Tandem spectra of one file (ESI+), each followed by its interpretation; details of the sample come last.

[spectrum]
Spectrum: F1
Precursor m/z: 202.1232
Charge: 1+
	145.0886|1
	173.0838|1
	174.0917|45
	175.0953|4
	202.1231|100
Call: Ion formula C13H16NO+; adduct and structure open. Confidence 1.00. Retention 833 s.
Fragment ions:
- 174.0917 C11H12NO+
- 202.1231 C13H16NO+ precursor

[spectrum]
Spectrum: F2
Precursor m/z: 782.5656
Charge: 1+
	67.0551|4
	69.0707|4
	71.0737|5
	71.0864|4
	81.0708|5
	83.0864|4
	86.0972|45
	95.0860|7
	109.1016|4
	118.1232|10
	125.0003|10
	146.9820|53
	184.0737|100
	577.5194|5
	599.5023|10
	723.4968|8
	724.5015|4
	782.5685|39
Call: Ion formula C42H82NNaO8P+; adduct and structure open. Class: Glycerophospholipids. Confidence 0.95. Retention 786 s.
Fragment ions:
- 69.0707 C5H9+
- 81.0708 C6H9+
- 83.0864 C6H11+
- 86.0972 C5H12N+
- 95.0860 C7H11+
- 118.1232 C6H16NO+
- 146.9820 C2H5NaO4P+
- 723.4968 C39H73NaO8P+
- 782.5685 C42H82NNaO8P+ precursor

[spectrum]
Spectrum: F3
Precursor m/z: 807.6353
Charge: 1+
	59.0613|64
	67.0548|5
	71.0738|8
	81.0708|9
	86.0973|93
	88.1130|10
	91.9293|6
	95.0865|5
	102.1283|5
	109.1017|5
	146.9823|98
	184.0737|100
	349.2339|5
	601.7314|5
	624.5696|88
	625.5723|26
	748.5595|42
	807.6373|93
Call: Ion formula C45H89N2NaO6P+; adduct and structure open. Class: Sphingolipids. Confidence 0.99. Retention 814 s.
Fragment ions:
- 59.0613 C2H7N2+
- 67.0548 C5H7+
- 81.0708 C6H9+
- 86.0973 C5H12N+
- 88.1130 C5H14N+
- 95.0865 C7H11+
- 102.1283 C6H16N+
- 109.1017 C8H13+
- 146.9823 C2H5NaO4P+
- 807.6373 C45H89N2NaO6P+ precursor

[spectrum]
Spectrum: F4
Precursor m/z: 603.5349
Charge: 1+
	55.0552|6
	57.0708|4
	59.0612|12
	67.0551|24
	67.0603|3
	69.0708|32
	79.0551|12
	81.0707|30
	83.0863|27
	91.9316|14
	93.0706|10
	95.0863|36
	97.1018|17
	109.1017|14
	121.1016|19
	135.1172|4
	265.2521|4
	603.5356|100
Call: Likely formula C39H72O5 ([M+H-H2O]+, ion C39H71O4+). Class: Glycerolipids. Confidence 0.93. Retention 842 s.
Fragment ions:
- 55.0552 C4H7+
- 57.0708 C4H9+
- 67.0551 C5H7+
- 69.0708 C5H9+
- 79.0551 C6H7+
- 81.0707 C6H9+
- 83.0863 C6H11+
- 93.0706 C7H9+
- 95.0863 C7H11+
- 97.1018 C7H13+
- 109.1017 C8H13+
- 121.1016 C9H13+
- 135.1172 C10H15+
- 603.5356 C39H71O4+ precursor

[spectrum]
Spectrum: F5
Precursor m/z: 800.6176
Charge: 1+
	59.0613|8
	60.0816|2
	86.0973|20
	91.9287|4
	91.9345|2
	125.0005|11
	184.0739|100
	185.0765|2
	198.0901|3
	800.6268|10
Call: Ion formula C45H87NO8P+; adduct and structure open. Confidence 1.00. Retention 809 s.
Fragment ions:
- 86.0973 C5H12N+
- 125.0005 C2H6O4P+
- 184.0739 C5H15NO4P+
- 800.6268 C45H87NO8P+ precursor

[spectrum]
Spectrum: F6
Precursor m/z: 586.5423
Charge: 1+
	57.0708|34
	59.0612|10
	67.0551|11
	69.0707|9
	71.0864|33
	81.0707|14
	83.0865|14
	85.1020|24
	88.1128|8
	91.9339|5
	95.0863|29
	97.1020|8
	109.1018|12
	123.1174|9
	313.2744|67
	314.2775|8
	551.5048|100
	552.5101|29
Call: diacylglycerol; DG 16:0_16:0; C35H68O5; [M+NH4]+. Branching and the place of the chain on the backbone are not determined. Retention 838 s.
Fragment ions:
- 57.0708 C4H9+
- 67.0551 C5H7+
- 69.0707 C5H9+
- 71.0864 C5H11+
- 81.0707 C6H9+
- 83.0865 C6H11+
- 85.1020 C6H13+
- 88.1128 C5H14N+
- 95.0863 C7H11+
- 97.1020 C7H13+
- 109.1018 C8H13+
- 123.1174 C9H15+
- 313.2744 C19H37O3+
- 551.5048 C35H67O4+

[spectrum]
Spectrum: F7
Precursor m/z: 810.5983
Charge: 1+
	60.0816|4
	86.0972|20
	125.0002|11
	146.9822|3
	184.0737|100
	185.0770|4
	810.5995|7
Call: Likely formula C46H84NO8P ([M+H]+, ion C46H85NO8P+). Class: Glycerophospholipids. Confidence 0.94. Retention 787 s.
Fragment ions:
- 86.0972 C5H12N+
- 125.0002 C2H6O4P+
- 184.0737 C5H15NO4P+
- 810.5995 C46H85NO8P+ precursor

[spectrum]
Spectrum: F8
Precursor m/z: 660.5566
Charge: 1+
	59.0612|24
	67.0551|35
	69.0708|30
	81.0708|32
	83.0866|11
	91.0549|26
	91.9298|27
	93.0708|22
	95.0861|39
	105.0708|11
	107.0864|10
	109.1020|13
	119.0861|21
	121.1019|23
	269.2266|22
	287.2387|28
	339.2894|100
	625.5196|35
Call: Head-group and chain ions give diacylglycerol: DG 18:1_20:4, C41H70O5, [M+NH4]+. Retention 808 s.
Fragment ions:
- 67.0551 C5H7+
- 69.0708 C5H9+
- 81.0708 C6H9+
- 83.0866 C6H11+
- 91.0549 C7H7+
- 93.0708 C7H9+
- 95.0861 C7H11+
- 105.0708 C8H9+
- 107.0864 C8H11+
- 109.1020 C8H13+
- 119.0861 C9H11+
- 121.1019 C9H13+
- 269.2266 C20H29+
- 287.2387 C20H31O+
- 339.2894 C21H39O3+
- 625.5196 C41H69O4+

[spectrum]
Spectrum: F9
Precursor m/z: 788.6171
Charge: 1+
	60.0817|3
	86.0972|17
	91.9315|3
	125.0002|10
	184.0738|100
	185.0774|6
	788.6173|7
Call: [M+H]+ of PC 36:1, C44H86NO8P (rule-based lipid annotation). Retention 838 s.
Fragment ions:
- 86.0972 C5H12N+
- 125.0002 C2H6O4P+
- 184.0738 C5H15NO4P+
- 788.6173 C44H87NO8P+ precursor

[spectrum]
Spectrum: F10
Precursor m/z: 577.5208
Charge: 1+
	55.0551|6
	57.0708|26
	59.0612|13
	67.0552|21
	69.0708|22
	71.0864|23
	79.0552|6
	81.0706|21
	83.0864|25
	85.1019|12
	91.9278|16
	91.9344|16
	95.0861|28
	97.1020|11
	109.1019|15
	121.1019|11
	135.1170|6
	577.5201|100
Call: Ion formula C37H69O4+; adduct and structure open. Class: Glycerolipids. Confidence 1.00. Retention 839 s.
Fragment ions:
- 55.0551 C4H7+
- 57.0708 C4H9+
- 67.0552 C5H7+
- 69.0708 C5H9+
- 71.0864 C5H11+
- 79.0552 C6H7+
- 81.0706 C6H9+
- 83.0864 C6H11+
- 85.1019 C6H13+
- 95.0861 C7H11+
- 97.1020 C7H13+
- 109.1019 C8H13+
- 121.1019 C9H13+
- 135.1170 C10H15+
- 577.5201 C37H69O4+ precursor

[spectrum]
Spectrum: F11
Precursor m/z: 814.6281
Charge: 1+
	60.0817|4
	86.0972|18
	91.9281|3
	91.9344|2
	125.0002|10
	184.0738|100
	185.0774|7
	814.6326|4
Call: Likely formula C46H88NO8P ([M+H]+, ion C46H89NO8P+). Class: Glycerophospholipids. Confidence 0.98. Retention 833 s.
Fragment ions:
- 86.0972 C5H12N+
- 125.0002 C2H6O4P+
- 184.0738 C5H15NO4P+
- 814.6326 C46H89NO8P+ precursor

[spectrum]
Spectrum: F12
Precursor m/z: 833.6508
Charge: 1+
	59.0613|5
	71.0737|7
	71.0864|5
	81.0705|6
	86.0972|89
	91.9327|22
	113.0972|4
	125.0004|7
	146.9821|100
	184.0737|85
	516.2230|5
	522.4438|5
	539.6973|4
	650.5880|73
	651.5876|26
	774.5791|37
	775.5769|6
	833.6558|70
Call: Likely formula C47H91N2O6P ([M+Na]+, ion C47H91N2NaO6P+). Class: Sphingolipids. Confidence 0.97. Retention 813 s.
Fragment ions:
- 59.0613 C2H7N2+
- 71.0864 C5H11+
- 81.0705 C6H9+
- 86.0972 C5H12N+
- 146.9821 C2H5NaO4P+
- 774.5791 C44H82NNaO6P+
- 775.5769 C43H81N2NaO6P+
- 833.6558 C47H91N2NaO6P+ precursor

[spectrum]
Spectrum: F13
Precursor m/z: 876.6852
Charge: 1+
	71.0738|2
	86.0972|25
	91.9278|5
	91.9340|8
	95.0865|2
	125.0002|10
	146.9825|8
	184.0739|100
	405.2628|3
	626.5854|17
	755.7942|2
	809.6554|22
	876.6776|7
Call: [M+H]+ of PC O-44:6, C52H94NO7P. Confidence 0.94. Retention 846 s.
Fragment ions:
- 86.0972 C5H12N+
- 125.0002 C2H6O4P+
- 184.0739 C5H15NO4P+

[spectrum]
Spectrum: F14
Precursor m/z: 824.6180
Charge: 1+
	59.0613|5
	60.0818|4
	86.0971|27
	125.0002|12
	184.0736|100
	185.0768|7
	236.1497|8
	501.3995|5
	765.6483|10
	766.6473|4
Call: Ion formula C47H87NO8P+; adduct and structure open. Class: Glycerophospholipids. Confidence 0.99. Retention 798 s.
Fragment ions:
- 60.0818 C3H10N+
- 86.0971 C5H12N+
- 125.0002 C2H6O4P+
- 184.0736 C5H15NO4P+
- 236.1497 C10H22NO5+
- 501.3995 C32H53O4+

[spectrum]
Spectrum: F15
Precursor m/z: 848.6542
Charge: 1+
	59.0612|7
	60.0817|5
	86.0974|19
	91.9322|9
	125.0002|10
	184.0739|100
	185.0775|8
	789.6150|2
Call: ether phosphatidylcholine; PC O-42:6; C50H90NO7P; [M+H]+. Retention 810 s.
Fragment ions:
- 60.0817 C3H10N+
- 86.0974 C5H12N+
- 125.0002 C2H6O4P+
- 184.0739 C5H15NO4P+

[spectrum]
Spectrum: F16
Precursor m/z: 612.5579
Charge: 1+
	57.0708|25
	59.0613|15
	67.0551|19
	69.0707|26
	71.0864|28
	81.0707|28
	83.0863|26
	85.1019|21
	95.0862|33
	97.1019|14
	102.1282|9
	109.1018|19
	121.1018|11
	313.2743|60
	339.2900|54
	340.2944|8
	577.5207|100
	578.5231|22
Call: diacylglycerol; DG 16:0_18:1; C37H70O5; [M+NH4]+. Retention 840 s.
Fragment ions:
- 57.0708 C4H9+
- 67.0551 C5H7+
- 69.0707 C5H9+
- 71.0864 C5H11+
- 81.0707 C6H9+
- 83.0863 C6H11+
- 85.1019 C6H13+
- 95.0862 C7H11+
- 97.1019 C7H13+
- 102.1282 C6H16N+
- 109.1018 C8H13+
- 121.1018 C9H13+
- 313.2743 C19H37O3+
- 339.2900 C21H39O3+
- 577.5207 C37H69O4+

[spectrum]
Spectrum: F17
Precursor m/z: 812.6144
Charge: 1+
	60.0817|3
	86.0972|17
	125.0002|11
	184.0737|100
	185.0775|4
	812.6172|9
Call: Level 3: PC 38:3 | C46H86NO8P | [M+H]+. Retention 795 s.
Fragment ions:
- 86.0972 C5H12N+
- 125.0002 C2H6O4P+
- 184.0737 C5H15NO4P+
- 812.6172 C46H87NO8P+ precursor

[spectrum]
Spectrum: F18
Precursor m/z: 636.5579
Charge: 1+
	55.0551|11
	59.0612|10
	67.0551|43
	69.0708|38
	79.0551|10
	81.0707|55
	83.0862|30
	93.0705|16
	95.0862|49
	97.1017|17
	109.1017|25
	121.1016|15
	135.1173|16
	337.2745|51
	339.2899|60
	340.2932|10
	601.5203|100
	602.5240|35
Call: Lipid: DG 18:1_18:2 (C39H70O5, [M+NH4]+). Retention 815 s.
Fragment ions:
- 55.0551 C4H7+
- 67.0551 C5H7+
- 69.0708 C5H9+
- 79.0551 C6H7+
- 81.0707 C6H9+
- 83.0862 C6H11+
- 93.0705 C7H9+
- 95.0862 C7H11+
- 97.1017 C7H13+
- 109.1017 C8H13+
- 121.1016 C9H13+
- 135.1173 C10H15+
- 337.2745 C21H37O3+
- 339.2899 C21H39O3+
- 601.5203 C39H69O4+

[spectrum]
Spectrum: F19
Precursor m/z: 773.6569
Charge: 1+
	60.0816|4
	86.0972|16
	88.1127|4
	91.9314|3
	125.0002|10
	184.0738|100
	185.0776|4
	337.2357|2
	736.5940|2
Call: Fragments are those of a sphingomyelin. Mass fits SM 39:1;O2, C44H89N2O6P, as [M+H]+. Only the total of carbons and double bonds is known. Retention 827 s.
Fragment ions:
- 86.0972 C5H12N+
- 88.1127 C5H14N+
- 125.0002 C2H6O4P+
- 184.0738 C5H15NO4P+

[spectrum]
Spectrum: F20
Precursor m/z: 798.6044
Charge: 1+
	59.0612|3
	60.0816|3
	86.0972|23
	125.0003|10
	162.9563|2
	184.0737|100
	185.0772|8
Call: Ion formula C45H85NO8P+; adduct and structure open. Class: Glycerophospholipids. Confidence 0.99. Retention 785 s.
Fragment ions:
- 86.0972 C5H12N+
- 125.0003 C2H6O4P+
- 184.0737 C5H15NO4P+

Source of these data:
Organism or sample type: Homo sapiens
Instrument: Q-Exactive
Study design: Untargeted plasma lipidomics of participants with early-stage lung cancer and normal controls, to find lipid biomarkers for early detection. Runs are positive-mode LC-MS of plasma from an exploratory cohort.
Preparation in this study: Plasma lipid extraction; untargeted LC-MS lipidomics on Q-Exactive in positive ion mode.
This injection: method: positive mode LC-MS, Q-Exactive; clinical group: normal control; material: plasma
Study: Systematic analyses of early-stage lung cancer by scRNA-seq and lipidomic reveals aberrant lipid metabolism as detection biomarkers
